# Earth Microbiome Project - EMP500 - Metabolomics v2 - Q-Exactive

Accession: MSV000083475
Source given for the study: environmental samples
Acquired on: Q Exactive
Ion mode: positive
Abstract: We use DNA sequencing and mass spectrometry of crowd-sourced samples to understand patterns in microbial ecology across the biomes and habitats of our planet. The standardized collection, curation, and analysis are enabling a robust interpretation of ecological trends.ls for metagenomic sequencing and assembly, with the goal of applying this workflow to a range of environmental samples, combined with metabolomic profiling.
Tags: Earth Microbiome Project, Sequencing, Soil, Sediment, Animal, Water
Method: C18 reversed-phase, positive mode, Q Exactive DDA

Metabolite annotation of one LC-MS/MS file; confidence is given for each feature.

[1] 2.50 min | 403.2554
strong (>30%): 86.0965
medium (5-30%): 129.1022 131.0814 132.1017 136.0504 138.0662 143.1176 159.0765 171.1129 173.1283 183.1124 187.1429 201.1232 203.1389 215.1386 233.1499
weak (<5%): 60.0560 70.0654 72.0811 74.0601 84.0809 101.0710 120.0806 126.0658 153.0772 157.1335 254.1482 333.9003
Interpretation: Likely formula C18H34N4O6 ([M+H]+, ion C18H35N4O6+).
Fragment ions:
70.0654 C4H8N+
72.0811 C4H10N+
74.0601 C3H8NO+
86.0965 C5H12N+
129.1022 C6H13N2O+
131.0814 C5H11N2O2+
132.1017 C6H14NO2+
136.0504 C6H6N3O+
138.0662 C6H8N3O+
143.1176 C7H15N2O+
157.1335 C8H17N2O+
159.0765 C6H11N2O3+
171.1129 C8H15N2O2+
173.1283 C8H17N2O2+
183.1124 C9H15N2O2+
201.1232 C9H17N2O3+
203.1389 C9H19N2O3+
215.1386 C10H19N2O3+
233.1499 C10H21N2O4+

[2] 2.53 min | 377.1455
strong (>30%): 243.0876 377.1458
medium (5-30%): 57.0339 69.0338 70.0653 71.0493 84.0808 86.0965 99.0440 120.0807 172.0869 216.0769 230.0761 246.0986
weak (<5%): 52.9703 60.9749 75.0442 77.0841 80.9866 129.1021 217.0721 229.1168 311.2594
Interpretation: Formula C17H20N4O6, ion [M+H]+. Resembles Riboflavin (Cc1cc2nc3c(=O)[nH]c(=O)nc-3n(CC(O)C(O)C(O)CO)c2cc1C) but not peak for peak; possibly an isomer. (Pteridines and derivatives).
Fragment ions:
57.0339 C3H5O+
69.0338 C4H5O+
71.0493 C4H7O+
75.0442 C3H7O2+
99.0440 C5H7O2+
172.0869 C10H10N3+
216.0769 C11H10N3O2+
243.0876 C12H11N4O2+
377.1458 C17H21N4O6+ precursor

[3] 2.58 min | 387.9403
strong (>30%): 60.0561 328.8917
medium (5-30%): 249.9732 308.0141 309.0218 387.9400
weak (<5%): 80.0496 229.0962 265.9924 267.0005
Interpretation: Likely formula C11H11Br2N5O ([M+H]+, ion C11H12Br2N5O+). Class: Carboxylic acids and derivatives.
Possible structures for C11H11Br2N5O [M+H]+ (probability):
cylindradine A, NC1=NC2c3[nH]c(Br)c(Br)c3C(=O)N3CCCC23N1: 0.17
Dibromoisophakellin, N=C1NC2c3c([nH]c(Br)c3Br)C(=O)N3CCCC23N1: 0.13
Dibromophakellin - CASMI2016 Category 1 - Challenge 6, NC1=NC2n3c(cc(Br)c3Br)C(=O)N3CCCC23N1: 0.06
other: 0.64
Fragment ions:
249.9732 C8H5BrN5+
308.0141 C11H11BrN5O+ (loss of HBr)
309.0218 C11H12BrN5O+•
328.8917 C10H7Br2N2O+ (loss of CH5N3)
387.9400 C11H12Br2N5O+ precursor

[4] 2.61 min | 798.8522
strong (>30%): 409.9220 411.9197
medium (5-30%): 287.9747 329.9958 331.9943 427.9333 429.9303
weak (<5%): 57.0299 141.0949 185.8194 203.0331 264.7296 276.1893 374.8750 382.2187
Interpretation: No annotation.

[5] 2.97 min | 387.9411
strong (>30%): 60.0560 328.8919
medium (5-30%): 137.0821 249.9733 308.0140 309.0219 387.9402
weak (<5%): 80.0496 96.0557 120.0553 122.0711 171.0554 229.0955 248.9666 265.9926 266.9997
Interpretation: Likely formula C11H11Br2N5O ([M+H]+, ion C11H12Br2N5O+).
Possible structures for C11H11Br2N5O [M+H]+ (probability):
cylindradine A, NC1=NC2c3[nH]c(Br)c(Br)c3C(=O)N3CCCC23N1: 0.17
Dibromoisophakellin, N=C1NC2c3c([nH]c(Br)c3Br)C(=O)N3CCCC23N1: 0.13
Dibromophakellin - CASMI2016 Category 1 - Challenge 6, NC1=NC2n3c(cc(Br)c3Br)C(=O)N3CCCC23N1: 0.06
other: 0.64
Fragment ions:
137.0821 C6H9N4+
308.0140 C11H11BrN5O+ (loss of HBr)
309.0219 C11H12BrN5O+•
328.8919 C10H7Br2N2O+ (loss of CH5N3)
387.9402 C11H12Br2N5O+ precursor

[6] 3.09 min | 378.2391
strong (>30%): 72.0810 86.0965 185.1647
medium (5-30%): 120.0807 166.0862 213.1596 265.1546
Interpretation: Likely formula C20H31N3O4 ([M+H]+, ion C20H32N3O4+). Class: Polypeptides.
Possible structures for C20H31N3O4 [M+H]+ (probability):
Ile-Val-Phe, CCC(C)C(N)C(=O)NC(C(=O)NC(Cc1ccccc1)C(=O)O)C(C)C: 0.44
Leu-Val-Phe, CC(C)CC(N)C(=O)NC(C(=O)NC(Cc1ccccc1)C(=O)O)C(C)C: 0.04
Val-Ile-Phe, CCC(C)C(NC(=O)C(N)C(C)C)C(=O)NC(Cc1ccccc1)C(=O)O: 0.03
other: 0.49
Fragment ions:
72.0810 C4H10N+
86.0965 C5H12N+
120.0807 C8H10N+
166.0862 C9H12NO2+
185.1647 C10H21N2O+
213.1596 C11H21N2O2+
265.1546 C14H21N2O3+

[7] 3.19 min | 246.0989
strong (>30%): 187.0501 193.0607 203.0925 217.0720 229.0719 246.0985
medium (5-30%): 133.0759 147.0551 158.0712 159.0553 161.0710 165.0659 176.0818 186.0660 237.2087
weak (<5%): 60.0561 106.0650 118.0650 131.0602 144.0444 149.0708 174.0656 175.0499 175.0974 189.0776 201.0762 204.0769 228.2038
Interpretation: Composition C11H12N5O2+; not identified further.
Fragment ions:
118.0650 C8H8N+
131.0602 C8H7N2+
133.0759 C8H9N2+
147.0551 C8H7N2O+ (loss of C3H5N3O)
158.0712 C9H8N3+ (loss of C2H4N2O2)
159.0553 C9H7N2O+ (loss of C2H5N3O)
161.0710 C9H9N2O+ (loss of C2H3N3O)
165.0659 C8H9N2O2+ (loss of C3H3N3)
175.0499 C9H7N2O2+ (loss of C2H5N3)
175.0974 C9H11N4+ (loss of C2HNO2)
176.0818 C9H10N3O+ (loss of C2H2N2O)
186.0660 C10H8N3O+ (loss of CH4N2O)
187.0501 C10H7N2O2+ (loss of CH5N3)
201.0762 C10H9N4O+ (loss of CH3NO)
203.0925 C10H11N4O+ (loss of HNCO)
204.0769 C10H10N3O2+ (loss of CH2N2)
217.0720 C10H9N4O2+ (loss of CH3N)
229.0719 C11H9N4O2+ (loss of NH3)
246.0985 C11H12N5O2+ precursor

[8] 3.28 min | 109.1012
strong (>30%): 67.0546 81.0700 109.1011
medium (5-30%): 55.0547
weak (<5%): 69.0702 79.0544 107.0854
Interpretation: Composition C8H13+; not identified further.
Fragment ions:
55.0547 C4H7+ (loss of C4H6)
67.0546 C5H7+ (loss of C3H6)
69.0702 C5H9+ (loss of C3H4)
79.0544 C6H7+ (loss of C2H6)
81.0700 C6H9+ (loss of C2H4)
109.1011 C8H13+ precursor

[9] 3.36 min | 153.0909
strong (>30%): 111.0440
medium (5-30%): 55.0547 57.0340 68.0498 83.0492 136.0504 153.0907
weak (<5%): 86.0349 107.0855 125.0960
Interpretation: Composition C9H13O2+; not identified further.
Fragment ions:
55.0547 C4H7+ (loss of C5H6O2)
57.0340 C3H5O+ (loss of C6H8O)
83.0492 C5H7O+ (loss of C4H6O)
111.0440 C6H7O2+ (loss of C3H6)
153.0907 C9H13O2+ precursor

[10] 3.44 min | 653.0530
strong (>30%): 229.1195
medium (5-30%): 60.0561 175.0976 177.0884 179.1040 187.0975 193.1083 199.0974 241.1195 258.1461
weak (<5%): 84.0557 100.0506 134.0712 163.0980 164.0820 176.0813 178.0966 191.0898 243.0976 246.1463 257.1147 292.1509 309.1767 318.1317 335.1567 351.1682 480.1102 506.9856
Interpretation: No annotation.

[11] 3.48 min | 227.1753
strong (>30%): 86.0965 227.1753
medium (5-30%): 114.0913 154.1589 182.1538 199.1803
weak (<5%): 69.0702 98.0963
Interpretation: Composition C12H23N2O2+; not identified further. Class: Carboxylic acids and derivatives.
Fragment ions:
86.0965 C5H12N+
114.0913 C6H12NO+
154.1589 C10H20N+ (loss of C2H3NO2)
182.1538 C11H20NO+ (loss of CH3NO)
199.1803 C11H23N2O+ (loss of CO)
227.1753 C12H23N2O2+ precursor

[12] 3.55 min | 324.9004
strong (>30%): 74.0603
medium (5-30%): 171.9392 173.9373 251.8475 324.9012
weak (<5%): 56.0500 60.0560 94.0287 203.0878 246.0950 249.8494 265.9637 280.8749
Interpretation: Unknown.

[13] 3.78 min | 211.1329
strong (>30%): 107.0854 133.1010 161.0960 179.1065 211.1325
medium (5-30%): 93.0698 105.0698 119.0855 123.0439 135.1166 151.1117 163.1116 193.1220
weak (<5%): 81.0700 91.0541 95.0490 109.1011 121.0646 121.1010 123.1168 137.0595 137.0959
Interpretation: Composition C12H19O3+; not identified further.
Fragment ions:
91.0541 C7H7+
93.0698 C7H9+
105.0698 C8H9+
107.0854 C8H11+
119.0855 C9H11+ (loss of C3H8O3)
123.0439 C7H7O2+ (loss of C5H12O)
133.1010 C10H13+ (loss of C2H6O3)
135.1166 C10H15+ (loss of C2H4O3)
151.1117 C10H15O+ (loss of C2H4O2)
161.0960 C11H13O+ (loss of CH6O2)
163.1116 C11H15O+ (loss of CH4O2)
179.1065 C11H15O2+ (loss of CH4O)
193.1220 C12H17O2+ (loss of H2O)
211.1325 C12H19O3+ precursor

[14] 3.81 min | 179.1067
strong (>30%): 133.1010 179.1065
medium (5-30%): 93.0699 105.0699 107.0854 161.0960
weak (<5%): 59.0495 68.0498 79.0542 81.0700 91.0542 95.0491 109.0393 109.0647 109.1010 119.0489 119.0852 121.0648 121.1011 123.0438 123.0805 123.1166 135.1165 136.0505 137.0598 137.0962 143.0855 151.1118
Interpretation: Composition C11H15O2+; not identified further.
Fragment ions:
81.0700 C6H9+ (loss of C5H6O2)
91.0542 C7H7+ (loss of C4H8O2)
93.0699 C7H9+ (loss of C4H6O2)
95.0491 C6H7O+ (loss of C5H8O)
105.0699 C8H9+ (loss of C3H6O2)
107.0854 C8H11+ (loss of C3H4O2)
109.0647 C7H9O+ (loss of C4H6O)
109.1010 C8H13+ (loss of C3H2O2)
119.0852 C9H11+ (loss of C2H4O2)
121.0648 C8H9O+ (loss of C3H6O)
121.1011 C9H13+ (loss of C2H2O2)
123.0438 C7H7O2+ (loss of C4H8)
123.1166 C9H15+ (loss of C2O2)
133.1010 C10H13+ (loss of CH2O2)
135.1165 C10H15+ (loss of CO2)
137.0598 C8H9O2+ (loss of C3H6)
137.0962 C9H13O+ (loss of C2H2O)
151.1118 C10H15O+ (loss of CO)
161.0960 C11H13O+ (loss of H2O)
179.1065 C11H15O2+ precursor

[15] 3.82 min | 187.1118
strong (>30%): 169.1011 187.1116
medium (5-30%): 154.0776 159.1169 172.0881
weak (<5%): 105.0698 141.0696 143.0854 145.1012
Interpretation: Composition C13H15O+; not identified further.
Fragment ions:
105.0698 C8H9+ (loss of C5H6O)
145.1012 C11H13+ (loss of C2H2O)
159.1169 C12H15+ (loss of CO)
169.1011 C13H13+ (loss of H2O)
172.0881 C12H12O+•
187.1116 C13H15O+ precursor

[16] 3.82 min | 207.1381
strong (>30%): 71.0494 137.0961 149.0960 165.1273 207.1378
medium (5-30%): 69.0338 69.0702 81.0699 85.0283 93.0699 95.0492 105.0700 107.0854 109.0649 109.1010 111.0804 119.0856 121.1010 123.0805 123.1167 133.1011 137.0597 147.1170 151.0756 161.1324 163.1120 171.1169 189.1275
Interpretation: Composition C13H19O2+; not identified further.
Fragment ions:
69.0338 C4H5O+
69.0702 C5H9+
71.0494 C4H7O+
81.0699 C6H9+
85.0283 C4H5O2+
93.0699 C7H9+
95.0492 C6H7O+
105.0700 C8H9+
107.0854 C8H11+
109.0649 C7H9O+ (loss of C6H10O)
109.1010 C8H13+ (loss of C5H6O2)
111.0804 C7H11O+ (loss of C6H8O)
119.0856 C9H11+ (loss of C4H8O2)
121.1010 C9H13+ (loss of C4H6O2)
123.0805 C8H11O+ (loss of C5H8O)
123.1167 C9H15+ (loss of C4H4O2)
133.1011 C10H13+ (loss of C3H6O2)
137.0597 C8H9O2+ (loss of C5H10)
137.0961 C9H13O+ (loss of C4H6O)
147.1170 C11H15+ (loss of C2H4O2)
149.0960 C10H13O+ (loss of C3H6O)
151.0756 C9H11O2+ (loss of C4H8)
161.1324 C12H17+ (loss of CH2O2)
163.1120 C11H15O+ (loss of C2H4O)
165.1273 C11H17O+ (loss of C2H2O)
171.1169 C13H15+ (loss of 2 H2O)
189.1275 C13H17O+ (loss of H2O)
207.1378 C13H19O2+ precursor

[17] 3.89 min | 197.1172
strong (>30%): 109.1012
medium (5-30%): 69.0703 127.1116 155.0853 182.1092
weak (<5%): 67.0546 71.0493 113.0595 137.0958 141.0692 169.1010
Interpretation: Composition C11H17O3+; not identified further.
Fragment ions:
69.0703 C5H9+
109.1012 C8H13+ (loss of C3H4O3)
127.1116 C8H15O+ (loss of C3H2O2)

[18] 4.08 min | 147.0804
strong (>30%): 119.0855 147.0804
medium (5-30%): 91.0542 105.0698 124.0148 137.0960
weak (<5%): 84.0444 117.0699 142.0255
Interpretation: Composition C10H11O+; not identified further.
Fragment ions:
91.0542 C7H7+ (loss of C3H4O)
105.0698 C8H9+ (loss of C2H2O)
117.0699 C9H9+ (loss of CH2O)
119.0855 C9H11+ (loss of CO)
147.0804 C10H11O+ precursor

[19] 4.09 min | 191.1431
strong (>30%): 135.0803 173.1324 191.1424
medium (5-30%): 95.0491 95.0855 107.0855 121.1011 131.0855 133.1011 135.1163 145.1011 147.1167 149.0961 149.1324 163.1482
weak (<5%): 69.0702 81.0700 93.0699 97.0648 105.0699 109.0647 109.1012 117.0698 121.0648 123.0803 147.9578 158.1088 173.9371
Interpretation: Composition C13H19O+; not identified further.
Possible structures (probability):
4-(2,6,6-trimethylcyclohex-2-en-1-ylidene)but-3-en-2-one, CC(=O)C=C=C1C(C)=CCCC1(C)C as [M+H]+: 0.13
hydroxy-beta-ionone, CC(=O)C=CC1=C(C)CC(O)CC1(C)C as [M+H-H2O]+: 0.06
other: 0.81
Fragment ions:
93.0699 C7H9+ (loss of C6H10O)
95.0491 C6H7O+ (loss of C7H12)
95.0855 C7H11+ (loss of C6H8O)
97.0648 C6H9O+ (loss of C7H10)
105.0699 C8H9+ (loss of C5H10O)
107.0855 C8H11+ (loss of C5H8O)
109.0647 C7H9O+ (loss of C6H10)
121.0648 C8H9O+ (loss of C5H10)
121.1011 C9H13+ (loss of C4H6O)
131.0855 C10H11+ (loss of C3H8O)
133.1011 C10H13+ (loss of C3H6O)
135.0803 C9H11O+ (loss of C4H8)
135.1163 C10H15+ (loss of C3H4O)
145.1011 C11H13+ (loss of C2H6O)
147.1167 C11H15+ (loss of C2H4O)
149.0961 C10H13O+ (loss of C3H6)
149.1324 C11H17+ (loss of C2H2O)
163.1482 C12H19+ (loss of CO)
173.1324 C13H17+ (loss of H2O)
191.1424 C13H19O+ precursor

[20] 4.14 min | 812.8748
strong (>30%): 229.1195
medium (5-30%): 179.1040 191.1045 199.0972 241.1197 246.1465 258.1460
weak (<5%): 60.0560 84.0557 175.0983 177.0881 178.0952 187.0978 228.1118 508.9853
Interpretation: No annotation.

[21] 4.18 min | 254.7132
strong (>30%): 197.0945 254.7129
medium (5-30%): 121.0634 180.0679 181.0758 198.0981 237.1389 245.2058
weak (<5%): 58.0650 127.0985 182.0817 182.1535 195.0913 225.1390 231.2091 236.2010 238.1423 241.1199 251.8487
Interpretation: Not annotated.

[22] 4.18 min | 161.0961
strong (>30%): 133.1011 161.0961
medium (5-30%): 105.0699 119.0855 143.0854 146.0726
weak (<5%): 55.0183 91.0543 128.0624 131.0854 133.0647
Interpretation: Composition C11H13O+; not identified further.
Fragment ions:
91.0543 C7H7+ (loss of C4H6O)
105.0699 C8H9+ (loss of C3H4O)
119.0855 C9H11+ (loss of C2H2O)
133.0647 C9H9O+ (loss of C2H4)
133.1011 C10H13+ (loss of CO)
143.0854 C11H11+ (loss of H2O)
146.0726 C10H10O+•
161.0961 C11H13O+ precursor
